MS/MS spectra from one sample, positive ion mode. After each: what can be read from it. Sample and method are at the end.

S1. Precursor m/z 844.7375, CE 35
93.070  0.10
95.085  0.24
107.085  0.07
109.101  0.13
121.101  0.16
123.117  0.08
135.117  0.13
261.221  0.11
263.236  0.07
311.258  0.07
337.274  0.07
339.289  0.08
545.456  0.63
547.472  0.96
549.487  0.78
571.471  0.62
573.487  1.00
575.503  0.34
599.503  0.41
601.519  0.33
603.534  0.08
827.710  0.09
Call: Level 3: TG 50:4 | C53H94O6 | [M+NH4]+. Observed at 11.7 min.
Annotated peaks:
- 93.070: C7H9+
- 95.085: C7H11+
- 107.085: C8H11+
- 109.101: C8H13+
- 121.101: C9H13+
- 123.117: C9H15+
- 135.117: C10H15+
- 261.221: C18H29O+
- 263.236: C18H31O+
- 311.258: C19H35O3+
- 337.274: C21H37O3+
- 339.289: C21H39O3+
- 545.456: C35H61O4+
- 547.472: C35H63O4+
- 549.487: C35H65O4+
- 571.471: C37H63O4+
- 573.487: C37H65O4+
- 575.503: C37H67O4+
- 599.503: C39H67O4+
- 601.519: C39H69O4+
- 603.534: C39H71O4+
- 827.710: C53H95O6+ loss of NH3

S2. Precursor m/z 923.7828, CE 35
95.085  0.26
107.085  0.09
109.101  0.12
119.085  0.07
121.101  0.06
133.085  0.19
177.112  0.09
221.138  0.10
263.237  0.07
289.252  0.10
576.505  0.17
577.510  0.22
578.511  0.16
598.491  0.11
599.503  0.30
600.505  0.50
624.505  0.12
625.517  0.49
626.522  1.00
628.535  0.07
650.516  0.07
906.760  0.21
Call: Tentative composition C58H103N2O6+. Another ion of the same compound would help confirm this. Confidence 0.59. Observed at 11.7 min.
Annotated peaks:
- 95.085: C7H11+
- 107.085: C8H11+
- 109.101: C8H13+
- 119.085: C9H11+
- 121.101: C9H13+
- 263.237: C18H31O+
- 289.252: C20H33O+
- 577.510: C39H65N2O+
- 578.511: C36H68NO4+
- 599.503: C39H67O4+
- 624.505: C36H68N2O6+•
- 625.517: C41H69O4+

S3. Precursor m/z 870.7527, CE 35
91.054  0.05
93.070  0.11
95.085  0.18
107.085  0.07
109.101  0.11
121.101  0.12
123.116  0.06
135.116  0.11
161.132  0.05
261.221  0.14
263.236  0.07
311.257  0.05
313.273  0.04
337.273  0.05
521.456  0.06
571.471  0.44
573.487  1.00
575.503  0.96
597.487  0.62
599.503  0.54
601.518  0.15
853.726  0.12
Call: [M+NH4]+ of TG 52:5, C55H96O6 (rule-based lipid annotation). Observed at 11.7 min.
Annotated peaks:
- 91.054: C7H7+
- 93.070: C7H9+
- 95.085: C7H11+
- 107.085: C8H11+
- 109.101: C8H13+
- 121.101: C9H13+
- 123.116: C9H15+
- 135.116: C10H15+
- 161.132: C12H17+
- 261.221: C18H29O+
- 263.236: C18H31O+
- 311.257: C19H35O3+
- 313.273: C19H37O3+
- 337.273: C21H37O3+
- 521.456: C33H61O4+
- 571.471: C37H63O4+
- 573.487: C37H65O4+
- 575.503: C37H67O4+
- 597.487: C39H65O4+
- 599.503: C39H67O4+
- 601.518: C39H69O4+
- 853.726: C55H97O6+ loss of NH3

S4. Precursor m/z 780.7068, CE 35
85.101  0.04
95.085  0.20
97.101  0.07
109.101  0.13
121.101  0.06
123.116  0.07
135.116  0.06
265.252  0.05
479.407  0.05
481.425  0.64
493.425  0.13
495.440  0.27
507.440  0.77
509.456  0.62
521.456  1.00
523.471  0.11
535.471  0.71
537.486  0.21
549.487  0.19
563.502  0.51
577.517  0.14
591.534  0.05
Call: triacylglycerol; TG 45:1; C48H90O6; [M+NH4]+. Observed at 11.7 min.
Annotated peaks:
- 85.101: C6H13+
- 95.085: C7H11+
- 97.101: C7H13+
- 109.101: C8H13+
- 121.101: C9H13+
- 123.116: C9H15+
- 135.116: C10H15+
- 265.252: C18H33O+
- 479.407: C30H55O4+
- 481.425: C30H57O4+
- 493.425: C31H57O4+
- 495.440: C31H59O4+
- 507.440: C32H59O4+
- 509.456: C32H61O4+
- 521.456: C33H61O4+
- 523.471: C33H63O4+
- 535.471: C34H63O4+
- 537.486: C34H65O4+
- 549.487: C35H65O4+
- 563.502: C36H67O4+
- 577.517: C37H69O4+
- 591.534: C38H71O4+ loss of C10H23NO2

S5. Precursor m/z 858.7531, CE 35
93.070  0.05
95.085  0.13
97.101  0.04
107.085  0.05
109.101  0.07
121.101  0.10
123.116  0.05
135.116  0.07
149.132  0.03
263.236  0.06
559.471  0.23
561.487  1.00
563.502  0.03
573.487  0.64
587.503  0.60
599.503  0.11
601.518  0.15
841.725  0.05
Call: [M+NH4]+ of TG 51:4, C54H96O6 (rule-based lipid annotation). Observed at 11.7 min.
Annotated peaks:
- 93.070: C7H9+
- 95.085: C7H11+
- 97.101: C7H13+
- 107.085: C8H11+
- 109.101: C8H13+
- 121.101: C9H13+
- 123.116: C9H15+
- 135.116: C10H15+
- 263.236: C18H31O+
- 559.471: C36H63O4+
- 561.487: C36H65O4+
- 573.487: C37H65O4+
- 587.503: C38H67O4+
- 599.503: C39H67O4+
- 601.518: C39H69O4+
- 841.725: C54H97O6+ loss of NH3

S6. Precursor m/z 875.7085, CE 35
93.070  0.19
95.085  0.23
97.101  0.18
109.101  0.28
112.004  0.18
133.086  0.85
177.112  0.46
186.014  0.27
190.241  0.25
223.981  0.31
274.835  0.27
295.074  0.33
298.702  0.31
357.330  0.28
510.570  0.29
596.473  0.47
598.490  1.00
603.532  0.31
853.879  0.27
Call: Tentative composition C55H96NaO6+. Observed at 11.7 min.
Annotated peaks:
- 93.070: C7H9+
- 95.085: C7H11+
- 97.101: C7H13+
- 109.101: C8H13+
- 598.490: C37H67NaO4+•

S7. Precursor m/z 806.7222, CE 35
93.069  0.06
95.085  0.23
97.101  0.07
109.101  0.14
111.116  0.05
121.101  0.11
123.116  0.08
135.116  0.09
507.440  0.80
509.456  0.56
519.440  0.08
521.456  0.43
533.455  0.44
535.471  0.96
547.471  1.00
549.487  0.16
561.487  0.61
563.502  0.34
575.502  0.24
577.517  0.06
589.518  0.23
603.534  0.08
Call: Lipid: TG 47:2 (C50H92O6, [M+NH4]+). Observed at 11.7 min.
Annotated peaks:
- 93.069: C7H9+
- 95.085: C7H11+
- 97.101: C7H13+
- 109.101: C8H13+
- 111.116: C8H15+
- 121.101: C9H13+
- 123.116: C9H15+
- 135.116: C10H15+
- 507.440: C32H59O4+
- 509.456: C32H61O4+
- 519.440: C33H59O4+
- 521.456: C33H61O4+
- 533.455: C34H61O4+
- 535.471: C34H63O4+
- 547.471: C35H63O4+
- 549.487: C35H65O4+
- 561.487: C36H65O4+
- 563.502: C36H67O4+
- 575.502: C37H67O4+
- 577.517: C37H69O4+
- 589.518: C38H69O4+
- 603.534: C39H71O4+

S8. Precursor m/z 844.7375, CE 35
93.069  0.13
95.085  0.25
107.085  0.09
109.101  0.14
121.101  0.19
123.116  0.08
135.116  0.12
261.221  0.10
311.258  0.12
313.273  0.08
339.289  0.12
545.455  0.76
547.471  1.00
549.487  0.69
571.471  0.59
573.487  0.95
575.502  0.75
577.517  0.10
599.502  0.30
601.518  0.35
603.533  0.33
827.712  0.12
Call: Level 3: TG 50:4 | C53H94O6 | [M+NH4]+. Observed at 11.7 min.
Annotated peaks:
- 93.069: C7H9+
- 95.085: C7H11+
- 107.085: C8H11+
- 109.101: C8H13+
- 121.101: C9H13+
- 123.116: C9H15+
- 135.116: C10H15+
- 261.221: C18H29O+
- 311.258: C19H35O3+
- 313.273: C19H37O3+
- 339.289: C21H39O3+
- 545.455: C35H61O4+
- 547.471: C35H63O4+
- 549.487: C35H65O4+
- 571.471: C37H63O4+
- 573.487: C37H65O4+
- 575.502: C37H67O4+
- 577.517: C37H69O4+
- 599.502: C39H67O4+
- 601.518: C39H69O4+
- 603.533: C39H71O4+
- 827.712: C53H95O6+ loss of NH3

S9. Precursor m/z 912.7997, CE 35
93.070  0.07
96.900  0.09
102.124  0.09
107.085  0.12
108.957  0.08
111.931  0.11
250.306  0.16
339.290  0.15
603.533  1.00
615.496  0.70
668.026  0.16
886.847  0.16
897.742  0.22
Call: Likely formula C58H102O6 ([M+NH4]+, ion C58H106NO6+). Class: Glycerolipids. Confidence 1.00. Observed at 11.8 min.
Annotated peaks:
- 93.070: C7H9+
- 107.085: C8H11+
- 339.290: C24H37N+•
- 603.533: C39H71O4+
- 615.496: C39H67O5+

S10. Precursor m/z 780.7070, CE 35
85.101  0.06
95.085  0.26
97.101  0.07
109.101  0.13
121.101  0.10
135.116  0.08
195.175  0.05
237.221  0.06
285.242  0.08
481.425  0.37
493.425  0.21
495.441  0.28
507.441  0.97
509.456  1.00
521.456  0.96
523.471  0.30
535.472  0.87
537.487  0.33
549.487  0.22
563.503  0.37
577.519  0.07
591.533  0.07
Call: Lipid: TG 45:1 (C48H90O6, [M+NH4]+). Observed at 11.8 min.
Annotated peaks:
- 85.101: C6H13+
- 95.085: C7H11+
- 97.101: C7H13+
- 109.101: C8H13+
- 121.101: C9H13+
- 135.116: C10H15+
- 195.175: C13H23O+
- 237.221: C16H29O+
- 285.242: C17H33O3+
- 481.425: C30H57O4+
- 493.425: C31H57O4+
- 495.441: C31H59O4+
- 507.441: C32H59O4+
- 509.456: C32H61O4+
- 521.456: C33H61O4+
- 523.471: C33H63O4+
- 535.472: C34H63O4+
- 537.487: C34H65O4+
- 549.487: C35H65O4+
- 563.503: C36H67O4+
- 577.519: C37H69O4+
- 591.533: C38H71O4+ loss of C10H23NO2

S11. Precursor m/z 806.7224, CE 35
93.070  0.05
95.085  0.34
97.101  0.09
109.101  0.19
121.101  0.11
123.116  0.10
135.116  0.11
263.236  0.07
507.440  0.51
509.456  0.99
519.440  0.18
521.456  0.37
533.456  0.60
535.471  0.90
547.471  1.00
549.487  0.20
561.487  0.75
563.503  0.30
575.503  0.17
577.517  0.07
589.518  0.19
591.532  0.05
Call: Lipid: TG 47:2 (C50H92O6, [M+NH4]+). Observed at 11.8 min.
Annotated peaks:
- 93.070: C7H9+
- 95.085: C7H11+
- 97.101: C7H13+
- 109.101: C8H13+
- 121.101: C9H13+
- 123.116: C9H15+
- 135.116: C10H15+
- 263.236: C18H31O+
- 507.440: C32H59O4+
- 509.456: C32H61O4+
- 519.440: C33H59O4+
- 521.456: C33H61O4+
- 533.456: C34H61O4+
- 535.471: C34H63O4+
- 547.471: C35H63O4+
- 549.487: C35H65O4+
- 561.487: C36H65O4+
- 563.503: C36H67O4+
- 575.503: C37H67O4+
- 577.517: C37H69O4+
- 589.518: C38H69O4+
- 591.532: C38H71O4+

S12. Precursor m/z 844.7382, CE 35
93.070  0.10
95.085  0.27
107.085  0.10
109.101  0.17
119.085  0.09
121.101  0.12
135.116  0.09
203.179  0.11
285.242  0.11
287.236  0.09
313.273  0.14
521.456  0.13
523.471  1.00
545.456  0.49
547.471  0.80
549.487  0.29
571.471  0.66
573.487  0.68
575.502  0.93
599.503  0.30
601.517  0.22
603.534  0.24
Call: [M+NH4]+ of TG 50:4, C53H94O6 (rule-based lipid annotation). Only the total of carbons and double bonds is known. Observed at 11.8 min.
Annotated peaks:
- 93.070: C7H9+
- 95.085: C7H11+
- 107.085: C8H11+
- 109.101: C8H13+
- 119.085: C9H11+
- 121.101: C9H13+
- 135.116: C10H15+
- 203.179: C15H23+
- 285.242: C17H33O3+
- 287.236: C20H31O+
- 313.273: C19H37O3+
- 521.456: C33H61O4+
- 523.471: C33H63O4+
- 545.456: C35H61O4+
- 547.471: C35H63O4+
- 549.487: C35H65O4+
- 571.471: C37H63O4+
- 573.487: C37H65O4+
- 575.502: C37H67O4+
- 599.503: C39H67O4+
- 601.517: C39H69O4+
- 603.534: C39H71O4+

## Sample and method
Organism: Homo sapiens
MS platform: Obitrap ID-X Tribrid
Decomposition stage: Fresh
Material: tibial bone
Time: 2-10 days (fresh, pre-placement)
Method: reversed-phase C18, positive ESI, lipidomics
Clinical group: deceased body donor
Title: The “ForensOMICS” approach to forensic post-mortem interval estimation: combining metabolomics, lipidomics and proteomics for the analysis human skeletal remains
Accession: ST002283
